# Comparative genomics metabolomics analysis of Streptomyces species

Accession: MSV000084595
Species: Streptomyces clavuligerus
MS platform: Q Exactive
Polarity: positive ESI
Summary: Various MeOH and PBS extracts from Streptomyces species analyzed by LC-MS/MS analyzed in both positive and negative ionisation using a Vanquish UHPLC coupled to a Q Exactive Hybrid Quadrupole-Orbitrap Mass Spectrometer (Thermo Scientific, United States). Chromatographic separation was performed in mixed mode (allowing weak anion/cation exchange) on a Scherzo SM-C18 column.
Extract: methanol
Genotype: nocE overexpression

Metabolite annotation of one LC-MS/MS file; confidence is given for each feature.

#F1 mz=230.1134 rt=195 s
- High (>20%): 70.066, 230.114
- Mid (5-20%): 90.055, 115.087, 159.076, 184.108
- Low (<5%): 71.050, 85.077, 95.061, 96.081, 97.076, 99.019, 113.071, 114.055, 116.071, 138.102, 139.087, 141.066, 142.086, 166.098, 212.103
Composition C9H16N3O4+; not identified further. Class: Carboxylic acids and derivatives. Estimated probability 0.99.
Annotated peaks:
70.066 C4H8N+ (C5H8N2O4 lost)
71.050 C4H7O+ (C5H9N3O3 lost)
90.055 C3H8NO2+ (C6H8N2O2 lost)
96.081 C6H10N+ (C3H6N2O4 lost)
97.076 C5H9N2+ (C4H7NO4 lost)
99.019 C3H3N2O2+ (C6H13NO2 lost)
113.071 C5H9N2O+ (C4H7NO3 lost)
114.055 C5H8NO2+ (C4H8N2O2 lost)
115.087 C5H11N2O+ (C4H5NO3 lost)
116.071 C5H10NO2+ (C4H6N2O2 lost)
138.102 C7H12N3+ (C2H4O4 lost)
139.087 C7H11N2O+ (C2H5NO3 lost)
141.066 C6H9N2O2+ (C3H7NO2 lost)
142.086 C7H12NO2+ (C2H4N2O2 lost)
159.076 C6H11N2O3+ (C3H5NO lost)
166.098 C8H12N3O+ (CH2O2 + H2O lost)
184.108 C8H14N3O2+ (CH2O2 lost)
212.103 C9H14N3O3+ (H2O lost)
230.114 C9H16N3O4+ precursor

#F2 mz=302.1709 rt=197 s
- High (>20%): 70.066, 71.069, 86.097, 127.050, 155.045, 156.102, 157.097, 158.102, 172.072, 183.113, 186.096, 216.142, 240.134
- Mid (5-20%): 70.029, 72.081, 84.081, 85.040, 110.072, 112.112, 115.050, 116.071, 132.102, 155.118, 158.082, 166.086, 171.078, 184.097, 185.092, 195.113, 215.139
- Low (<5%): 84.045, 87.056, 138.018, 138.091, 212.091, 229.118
Likely formula C13H23N3O5 ([M+H]+, ion C13H24N3O5+). Estimated probability 0.97.
Annotated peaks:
70.029 C3H4NO+
70.066 C4H8N+
72.081 C4H10N+
84.045 C4H6NO+
84.081 C5H10N+
85.040 C3H5N2O+
86.097 C5H12N+
110.072 C5H8N3+ (C8H16O5 lost)
112.112 C7H14N+ (C6H10N2O5 lost)
115.050 C4H7N2O2+ (C9H17NO3 lost)
116.071 C5H10NO2+ (C8H14N2O3 lost)
127.050 C5H7N2O2+ (C8H17NO3 lost)
132.102 C6H14NO2+ (C7H10N2O3 lost)
138.018 C6H4NO3+ (C7H20N2O2 lost)
138.091 C8H12NO+ (C5H12N2O4 lost)
155.045 C6H7N2O3+ (C7H17NO2 lost)
155.118 C8H15N2O+ (C5H9NO4 lost)
156.102 C8H14NO2+ (C5H10N2O3 lost)
157.097 C7H13N2O2+ (C6H11NO3 lost)
158.082 C7H12NO3+ (C6H12N2O2 lost)
166.086 C9H12NO2+ (C4H12N2O3 lost)
172.072 C6H10N3O3+ (C7H14O2 lost)
183.113 C9H15N2O2+ (C4H9NO3 lost)
184.097 C9H14NO3+ (C4H10N2O2 lost)
185.092 C8H13N2O3+ (C5H11NO2 lost)
195.113 C10H15N2O2+ (C3H9NO3 lost)
212.091 C10H14NO4+ (C3H10N2O lost)
215.139 C10H19N2O3+ (C3H5NO2 lost)
240.134 C11H18N3O3+ (C2H6O2 lost)

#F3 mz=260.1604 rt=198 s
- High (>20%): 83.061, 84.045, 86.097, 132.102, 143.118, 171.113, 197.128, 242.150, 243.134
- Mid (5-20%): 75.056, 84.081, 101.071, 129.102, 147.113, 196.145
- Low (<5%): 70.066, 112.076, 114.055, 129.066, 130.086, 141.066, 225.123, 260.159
Likely formula C11H21N3O4 ([M+H]+, ion C11H22N3O4+). Class: Carboxylic acids and derivatives. Estimated probability 0.98.
Chance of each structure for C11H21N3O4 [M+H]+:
Gln-Ile, CCC(C)C(NC(=O)C(N)CCC(N)=O)C(=O)O, p=0.13
Gln-Leu, CC(C)CC(NC(=O)C(N)CCC(N)=O)C(=O)O, p=0.04
not listed, p=0.83
Annotated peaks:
70.066 C4H8N+ (C7H14N2O4 lost)
75.056 C2H7N2O+ (C9H15NO3 lost)
83.061 C4H7N2+ (C7H15NO4 lost)
84.045 C4H6NO+ (C7H16N2O3 lost)
84.081 C5H10N+ (C6H12N2O4 lost)
86.097 C5H12N+ (C6H10N2O4 lost)
101.071 C4H9N2O+ (C7H13NO3 lost)
129.066 C5H9N2O2+ (C6H13NO2 lost)
129.102 C6H13N2O+ (C5H9NO3 lost)
130.086 C6H12NO2+ (C5H10N2O2 lost)
132.102 C6H14NO2+ (C5H8N2O2 lost)
143.118 C7H15N2O+ (C4H7NO3 lost)
147.113 C6H15N2O2+ (C5H7NO2 lost)
171.113 C8H15N2O2+ (C3H7NO2 lost)
196.145 C10H18N3O+ (CH2O2 + H2O lost)
197.128 C10H17N2O2+ (CH5NO2 lost)
242.150 C11H20N3O3+ (H2O lost)
243.134 C11H19N2O4+ (NH3 lost)
260.159 C11H22N3O4+ precursor

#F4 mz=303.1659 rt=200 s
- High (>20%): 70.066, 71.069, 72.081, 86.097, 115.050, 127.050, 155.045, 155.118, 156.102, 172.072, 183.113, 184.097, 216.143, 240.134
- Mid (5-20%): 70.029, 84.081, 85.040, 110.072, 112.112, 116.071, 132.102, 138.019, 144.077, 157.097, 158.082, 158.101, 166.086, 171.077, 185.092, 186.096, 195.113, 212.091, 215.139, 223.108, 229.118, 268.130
Likely formula C12H22N4O5 ([M+H]+, ion C12H23N4O5+). Estimated probability 0.96.
Chance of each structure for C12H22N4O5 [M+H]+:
Gly-Asn-Ile, CCC(C)C(NC(=O)C(CC(N)=O)NC(=O)CN)C(=O)O, p=0.26
Neuromedin B (1-3), CC(C)CC(NC(=O)C(CC(N)=O)NC(=O)CN)C(=O)O, p=0.03
not listed, p=0.71
Annotated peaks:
70.029 C3H4NO+
70.066 C4H8N+
72.081 C4H10N+
84.081 C5H10N+
85.040 C3H5N2O+
86.097 C5H12N+
110.072 C5H8N3+ (C7H15NO5 lost)
112.112 C7H14N+ (C5H9N3O5 lost)
115.050 C4H7N2O2+ (C8H16N2O3 lost)
116.071 C5H10NO2+ (C7H13N3O3 lost)
127.050 C5H7N2O2+ (C7H16N2O3 lost)
132.102 C6H14NO2+ (C6H9N3O3 lost)
138.019 C6H4NO3+ (C6H19N3O2 lost)
144.077 C5H10N3O2+ (C7H13NO3 lost)
155.045 C6H7N2O3+ (C6H16N2O2 lost)
155.118 C8H15N2O+ (C4H8N2O4 lost)
156.102 C8H14NO2+ (C4H9N3O3 lost)
157.097 C7H13N2O2+ (C5H10N2O3 lost)
158.082 C7H12NO3+ (C5H11N3O2 lost)
166.086 C9H12NO2+ (C3H11N3O3 lost)
171.077 C7H11N2O3+ (C5H12N2O2 lost)
172.072 C6H10N3O3+ (C6H13NO2 lost)
183.113 C9H15N2O2+ (C3H8N2O3 lost)
184.097 C9H14NO3+ (C3H9N3O2 lost)
185.092 C8H13N2O3+ (C4H10N2O2 lost)
195.113 C10H15N2O2+ (C2H8N2O3 lost)
212.091 C10H14NO4+ (C2H9N3O lost)
215.139 C10H19N2O3+ (C2H4N2O2 lost)
223.108 C11H15N2O3+ (CH8N2O2 lost)
229.118 C10H17N2O4+ (C2H6N2O lost)
240.134 C11H18N3O3+ (CH5NO2 lost)
268.130 C12H18N3O4+ (H2O + NH3 lost)

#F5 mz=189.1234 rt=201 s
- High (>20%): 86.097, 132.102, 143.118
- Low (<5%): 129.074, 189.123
Likely formula C8H16N2O3 ([M+H]+, ion C8H17N2O3+). Class: Carboxylic acids and derivatives. Estimated probability 0.98.
Chance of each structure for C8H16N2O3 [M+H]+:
Gly-Ile, CCC(C)C(NC(=O)CN)C(=O)O, p=0.16
Gly-Leu, CC(C)CC(NC(=O)CN)C(=O)O, p=0.12
not listed, p=0.72
Annotated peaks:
86.097 C5H12N+ (C3H5NO3 lost)
132.102 C6H14NO2+ (C2H3NO lost)
143.118 C7H15N2O+ (CH2O2 lost)
189.123 C8H17N2O3+ precursor

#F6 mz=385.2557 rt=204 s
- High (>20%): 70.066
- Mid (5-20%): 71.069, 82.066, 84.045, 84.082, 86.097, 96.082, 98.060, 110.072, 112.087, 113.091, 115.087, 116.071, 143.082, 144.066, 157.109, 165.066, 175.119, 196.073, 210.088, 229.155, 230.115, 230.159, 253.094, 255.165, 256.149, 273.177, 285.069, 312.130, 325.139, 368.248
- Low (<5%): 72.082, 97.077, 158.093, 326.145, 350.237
Likely formula C17H32N6O4 ([M+H]+, ion C17H33N6O4+). Estimated probability 0.91.
Annotated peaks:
70.066 C4H8N+
72.082 C4H10N+
82.066 C5H8N+
84.045 C4H6NO+
84.082 C5H10N+
86.097 C5H12N+
96.082 C6H10N+
97.077 C5H9N2+
98.060 C5H8NO+
110.072 C5H8N3+
112.087 C5H10N3+
115.087 C5H11N2O+
116.071 C5H10NO2+
143.082 C6H11N2O2+
144.066 C6H10NO3+
157.109 C6H13N4O+
158.093 C6H12N3O2+
165.066 C8H9N2O2+
175.119 C6H15N4O2+
196.073 C8H10N3O3+ (C9H23N3O lost)
210.088 C9H12N3O3+ (C8H21N3O lost)
229.155 C11H21N2O3+ (C6H12N4O lost)
230.115 C9H16N3O4+ (C8H17N3 lost)

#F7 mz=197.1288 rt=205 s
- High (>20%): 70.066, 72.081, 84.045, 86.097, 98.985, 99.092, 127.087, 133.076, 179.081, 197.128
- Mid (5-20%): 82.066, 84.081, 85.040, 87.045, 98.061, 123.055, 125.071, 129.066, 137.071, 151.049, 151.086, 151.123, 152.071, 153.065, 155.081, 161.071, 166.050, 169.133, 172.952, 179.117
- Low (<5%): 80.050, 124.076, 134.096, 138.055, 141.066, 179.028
Composition C10H17N2O2+; not identified further. Estimated probability 0.99.
Annotated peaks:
70.066 C4H8N+ (C6H9NO2 lost)
72.081 C4H10N+ (C6H7NO2 lost)
80.050 C5H6N+ (C5H11NO2 lost)
82.066 C5H8N+ (C5H9NO2 lost)
84.045 C4H6NO+ (C6H11NO lost)
84.081 C5H10N+ (C5H7NO2 lost)
85.040 C3H5N2O+ (C7H12O lost)
86.097 C5H12N+ (C5H5NO2 lost)
87.045 C4H7O2+ (C6H10N2 lost)
98.061 C5H8NO+ (C5H9NO lost)
99.092 C5H11N2+ (C5H6O2 lost)
123.055 C6H7N2O+ (C4H10O lost)
124.076 C7H10NO+ (C3H7NO lost)
125.071 C6H9N2O+ (C4H8O lost)
127.087 C6H11N2O+ (C4H6O lost)
129.066 C5H9N2O2+ (C5H8 lost)
133.076 C8H9N2+ (C2H8O2 lost)
134.096 C9H12N+ (CH5NO2 lost)
137.071 C7H9N2O+ (C3H8O lost)
138.055 C7H8NO2+ (C3H9N lost)
141.066 C6H9N2O2+ (C4H8 lost)
151.086 C8H11N2O+ (C2H6O lost)
151.123 C9H15N2+ (CH2O2 lost)
152.071 C8H10NO2+ (C2H7N lost)
153.065 C7H9N2O2+ (C3H8 lost)
155.081 C7H11N2O2+ (C3H6 lost)
169.133 C9H17N2O+ (CO lost)
197.128 C10H17N2O2+ precursor

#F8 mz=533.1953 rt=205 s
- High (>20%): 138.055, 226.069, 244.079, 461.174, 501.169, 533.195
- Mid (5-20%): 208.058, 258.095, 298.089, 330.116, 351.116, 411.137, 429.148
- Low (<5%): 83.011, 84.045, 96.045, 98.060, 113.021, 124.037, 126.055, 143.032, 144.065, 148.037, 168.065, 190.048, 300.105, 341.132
Likely formula C20H34N2O13 ([M+Na]+, ion C20H34N2NaO13+). Class: Organooxygen compounds. Estimated probability 0.99.
Chance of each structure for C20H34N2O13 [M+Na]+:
COC1OC(CO)C(OC2OC(CO)C(O)C(O)C2NC(C)=O)C(OC(C)C(=O)O)C1NC(C)=O (in silico), p=0.18
not listed, p=0.82
Annotated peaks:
83.011 C2H4NaO2+
96.045 C5H6NO+
113.021 C3H6NaO3+
126.055 C6H8NO2+
138.055 C7H8NO2+
144.065 C6H10NO3+
148.037 C6H7NNaO2+
190.048 C8H9NNaO3+
208.058 C8H11NNaO4+
226.069 C8H13NNaO5+
244.079 C8H15NNaO6+
258.095 C9H17NNaO6+
298.089 C11H17NNaO7+
300.105 C11H19NNaO7+
330.116 C12H21NNaO8+
351.116 C14H20N2NaO7+ (C6H14O6 lost)
411.137 C16H24N2NaO9+ (C4H10O4 lost)
429.148 C16H26N2NaO10+ (C4H8O3 lost)
461.174 C17H30N2NaO11+ (C3H4O2 lost)
501.169 C19H30N2NaO12+ (CH4O lost)
533.195 C20H34N2NaO13+ precursor

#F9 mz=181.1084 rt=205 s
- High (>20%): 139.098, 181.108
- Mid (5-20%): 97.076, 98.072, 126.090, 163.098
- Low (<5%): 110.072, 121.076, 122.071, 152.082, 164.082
Composition C8H13N4O+; not identified further. Estimated probability 1.00.
Annotated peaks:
97.076 C5H9N2+ (C3H4N2O lost)
98.072 C4H8N3+ (C4H5NO lost)
110.072 C5H8N3+ (C3H5NO lost)
139.098 C6H11N4+ (C2H2O lost)
163.098 C8H11N4+ (H2O lost)
181.108 C8H13N4O+ precursor

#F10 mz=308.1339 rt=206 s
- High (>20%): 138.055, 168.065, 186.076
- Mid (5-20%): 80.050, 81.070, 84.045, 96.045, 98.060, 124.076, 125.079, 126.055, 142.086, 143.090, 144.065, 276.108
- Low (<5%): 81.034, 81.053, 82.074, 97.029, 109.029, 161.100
Likely formula C12H21NO8 ([M+H]+, ion C12H22NO8+). Class: Organooxygen compounds. Estimated probability 0.97.
Chance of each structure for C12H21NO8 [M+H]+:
COC1OC(CO)C(O)C(OC(C)C(=O)O)C1NC(C)=O, p=0.47
not listed, p=0.53
Annotated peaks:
80.050 C5H6N+
81.070 C6H9+
84.045 C4H6NO+
96.045 C5H6NO+
98.060 C5H8NO+
124.076 C7H10NO+ (C5H12O7 lost)
126.055 C6H8NO2+ (C6H14O6 lost)
138.055 C7H8NO2+ (C5H14O6 lost)
142.086 C7H12NO2+ (C5H10O6 lost)
144.065 C6H10NO3+ (C6H12O5 lost)
168.065 C8H10NO3+ (C4H12O5 lost)
186.076 C8H12NO4+ (C4H10O4 lost)
276.108 C11H18NO7+ (CH4O lost)

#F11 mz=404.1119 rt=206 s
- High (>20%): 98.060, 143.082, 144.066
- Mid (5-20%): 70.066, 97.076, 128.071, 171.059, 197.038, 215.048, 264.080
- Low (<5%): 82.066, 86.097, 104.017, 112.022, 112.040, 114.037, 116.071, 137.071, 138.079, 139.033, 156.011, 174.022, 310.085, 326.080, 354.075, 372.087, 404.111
Likely formula C15H21N3O8S ([M+H]+, ion C15H22N3O8S+). Estimated probability 0.99.
Chance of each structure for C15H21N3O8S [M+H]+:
COC1(NC(=O)CCCC(N)C(=O)O)C(=O)N2C(C(=O)O)=C(CO)CSC21, p=0.44
not listed, p=0.56
Annotated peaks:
70.066 C4H8N+
97.076 C5H9N2+
98.060 C5H8NO+
128.071 C6H10NO2+
143.082 C6H11N2O2+
144.066 C6H10NO3+
156.011 C6H6NO2S+
171.059 C7H11N2OS+
197.038 C8H9N2O2S+
215.048 C8H11N2O3S+ (C7H11NO5 lost)
264.080 C12H14N3O2S+ (C3H8O6 lost)
404.111 C15H22N3O8S+ precursor

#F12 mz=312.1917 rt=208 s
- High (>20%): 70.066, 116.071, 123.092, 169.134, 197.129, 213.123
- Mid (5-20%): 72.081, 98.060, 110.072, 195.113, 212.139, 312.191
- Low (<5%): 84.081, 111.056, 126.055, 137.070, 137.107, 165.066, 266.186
Val-pro-pro, CC(C)C(N)C(=O)N1CCCC1C(=O)N1CCCC1C(=O)O or a close isomer (C15H25N3O4, [M+H]+). Class: Polypeptides. Estimated probability 0.96.
Chance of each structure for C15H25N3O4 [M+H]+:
Val-pro-pro, CC(C)C(N)C(=O)N1CCCC1C(=O)N1CCCC1C(=O)O, p=0.96
not listed, p=0.04
Annotated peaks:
70.066 C4H8N+
72.081 C4H10N+
84.081 C5H10N+
98.060 C5H8NO+
110.072 C5H8N3+
116.071 C5H10NO2+ (C10H16N2O2 lost)
123.092 C7H11N2+ (C8H15NO4 lost)
169.134 C9H17N2O+ (C6H9NO3 lost)
195.113 C10H15N2O2+ (C5H11NO2 lost)
197.129 C10H17N2O2+ (C5H9NO2 lost)
212.139 C10H18N3O2+ (C5H8O2 lost)
213.123 C10H17N2O3+ (C5H9NO lost)
312.191 C15H26N3O4+ precursor

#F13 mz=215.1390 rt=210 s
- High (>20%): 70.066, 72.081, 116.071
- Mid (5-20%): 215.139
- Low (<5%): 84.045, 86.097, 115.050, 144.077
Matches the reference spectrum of Valylproline. Formula C10H18N2O3, ion [M+H]+, structure CC(C)C(N)C(=O)N1CCCC1C(=O)O. Compound class: Carboxylic acids and derivatives.
Annotated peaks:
70.066 C4H8N+ pyrrolinium (proline/pyrrolidine immonium)
72.081 C4H10N+ valine immonium
84.045 C4H6NO+ (C6H13NO2 lost)
86.097 C5H12N+ (C5H7NO3 lost)
116.071 C5H10NO2+ (piece *N1CCCC1C(=O)O)
215.139 C10H19N2O3+ precursor

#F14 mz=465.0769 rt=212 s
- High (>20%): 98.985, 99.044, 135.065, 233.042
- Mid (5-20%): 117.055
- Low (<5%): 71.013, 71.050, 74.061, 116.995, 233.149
Composition C10H27O16P2+; not identified further. Class: Organic phosphoric acids and derivatives. Estimated probability 0.99.
Chance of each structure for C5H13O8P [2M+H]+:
Xylitol 5-phosphate, O=P(O)(O)OCC(O)C(O)C(O)CO, p=0.30
not listed, p=0.70
Annotated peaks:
98.985 H4O4P+
99.044 C5H7O2+
117.055 C5H9O3+
135.065 C5H11O4+
233.042 C5H14O8P+

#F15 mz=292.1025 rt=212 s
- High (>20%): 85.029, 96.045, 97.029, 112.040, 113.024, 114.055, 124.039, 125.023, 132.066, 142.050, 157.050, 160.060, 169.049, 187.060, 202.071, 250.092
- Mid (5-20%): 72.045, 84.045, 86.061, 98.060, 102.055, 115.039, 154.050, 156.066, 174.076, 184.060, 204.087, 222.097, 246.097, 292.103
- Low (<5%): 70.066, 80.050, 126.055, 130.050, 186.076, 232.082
Composition C11H18NO8+; not identified further. Estimated probability 1.00.
Annotated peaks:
70.066 C4H8N+
72.045 C3H6NO+
80.050 C5H6N+
84.045 C4H6NO+
85.029 C4H5O2+
86.061 C4H8NO+
96.045 C5H6NO+ (C6H12O7 lost)
97.029 C5H5O2+ (C6H13NO6 lost)
98.060 C5H8NO+ (C6H10O7 lost)
102.055 C4H8NO2+ (C7H10O6 lost)
112.040 C5H6NO2+ (C6H12O6 lost)
113.024 C5H5O3+ (C6H13NO5 lost)
114.055 C5H8NO2+ (C6H10O6 lost)
115.039 C5H7O3+ (C6H11NO5 lost)
124.039 C6H6NO2+ (C5H12O6 lost)
125.023 C6H5O3+ (C5H13NO5 lost)
126.055 C6H8NO2+ (C5H10O6 lost)
132.066 C5H10NO3+ (C6H8O5 lost)
142.050 C6H8NO3+ (C5H10O5 lost)
154.050 C7H8NO3+ (C4H10O5 lost)
156.066 C7H10NO3+ (C4H8O5 lost)
157.050 C7H9O4+ (C4H9NO4 lost)
160.060 C6H10NO4+ (C5H8O4 lost)
169.049 C8H9O4+ (C3H9NO4 lost)
174.076 C7H12NO4+ (C4H6O4 lost)
184.060 C8H10NO4+ (C3H8O4 lost)
187.060 C8H11O5+ (C3H7NO3 lost)
202.071 C8H12NO5+ (C3H6O3 lost)
204.087 C8H14NO5+ (C3H4O3 lost)
222.097 C8H16NO6+ (C3H2O2 lost)
232.082 C9H14NO6+ (C2H4O2 lost)
246.097 C10H16NO6+ (CH2O2 lost)
250.092 C9H16NO7+ (C2H2O lost)
292.103 C11H18NO8+ precursor

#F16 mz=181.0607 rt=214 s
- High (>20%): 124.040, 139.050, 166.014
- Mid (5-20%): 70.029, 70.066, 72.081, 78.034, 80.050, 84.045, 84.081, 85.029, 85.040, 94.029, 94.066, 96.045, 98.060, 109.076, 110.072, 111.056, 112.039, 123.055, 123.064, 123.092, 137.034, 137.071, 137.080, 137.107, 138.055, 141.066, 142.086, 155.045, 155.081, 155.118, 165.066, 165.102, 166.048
Composition C8H9N2O3+; not identified further. Estimated probability 0.98.
Annotated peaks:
70.029 C3H4NO+ (C5H5NO2 lost)
78.034 C5H4N+ (C3H5NO3 lost)
80.050 C5H6N+ (C3H3NO3 lost)
84.045 C4H6NO+ (C4H3NO2 lost)
85.029 C4H5O2+ (C4H4N2O lost)
85.040 C3H5N2O+ (C5H4O2 lost)
94.029 C5H4NO+ (C3H5NO2 lost)
94.066 C6H8N+ (C2HNO3 lost)
96.045 C5H6NO+ (C3H3NO2 lost)
98.060 C5H8NO+ (C3HNO2 lost)
109.076 C6H9N2+ (C2O3 lost)
111.056 C5H7N2O+ (C3H2O2 lost)
112.039 C5H6NO2+ (C3H3NO lost)
123.055 C6H7N2O+ (C2H2O2 lost)
124.040 C6H6NO2+ (C2H3NO lost)
137.034 C6H5N2O2+ (C2H4O lost)
137.071 C7H9N2O+ (CO2 lost)
138.055 C7H8NO2+ (HNCO lost)
139.050 C6H7N2O2+ (C2H2O lost)
155.045 C6H7N2O3+ (C2H2 lost)

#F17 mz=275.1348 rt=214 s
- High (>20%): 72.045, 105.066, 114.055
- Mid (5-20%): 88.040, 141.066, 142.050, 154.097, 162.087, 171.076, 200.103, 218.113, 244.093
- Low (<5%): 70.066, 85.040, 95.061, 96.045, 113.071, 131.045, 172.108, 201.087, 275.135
Likely formula C10H18N4O5 ([M+H]+, ion C10H19N4O5+). Estimated probability 0.99.
Annotated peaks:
72.045 C3H6NO+
88.040 C3H6NO2+ (C7H13N3O3 lost)
105.066 C3H9N2O2+ (C7H10N2O3 lost)
114.055 C5H8NO2+ (C5H11N3O3 lost)
141.066 C6H9N2O2+ (C4H10N2O3 lost)
142.050 C6H8NO3+ (C4H11N3O2 lost)
154.097 C7H12N3O+ (C3H7NO4 lost)
162.087 C5H12N3O3+ (C5H7NO2 lost)
171.076 C7H11N2O3+ (C3H8N2O2 lost)
200.103 C8H14N3O3+ (C2H5NO2 lost)
201.087 C8H13N2O4+ (C2H6N2O lost)
218.113 C8H16N3O4+ (C2H3NO lost)
244.093 C9H14N3O5+ (CH5N lost)
275.135 C10H19N4O5+ precursor

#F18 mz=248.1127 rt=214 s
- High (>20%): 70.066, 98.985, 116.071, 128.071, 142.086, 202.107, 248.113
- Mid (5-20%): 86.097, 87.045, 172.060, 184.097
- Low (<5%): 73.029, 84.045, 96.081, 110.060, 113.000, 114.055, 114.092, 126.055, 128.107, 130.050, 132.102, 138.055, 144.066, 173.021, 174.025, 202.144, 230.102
Likely formula C10H17NO6 ([M+H]+, ion C10H18NO6+). Class: Carboxylic acids and derivatives. Estimated probability 0.99.
Annotated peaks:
70.066 C4H8N+ (C6H10O6 lost)
86.097 C5H12N+ (C5H6O6 lost)
87.045 C4H7O2+ (C6H11NO4 lost)
114.092 C6H12NO+ (C4H6O5 lost)
116.071 C5H10NO2+ (C5H8O4 lost)
128.071 C6H10NO2+ (C4H8O4 lost)
132.102 C6H14NO2+ (C4H4O4 lost)
142.086 C7H12NO2+ (C3H6O4 lost)
172.060 C7H10NO4+ (C3H8O2 lost)
184.097 C9H14NO3+ (CH2O2 + H2O lost)
202.107 C9H16NO4+ (CH2O2 lost)
248.113 C10H18NO6+ precursor
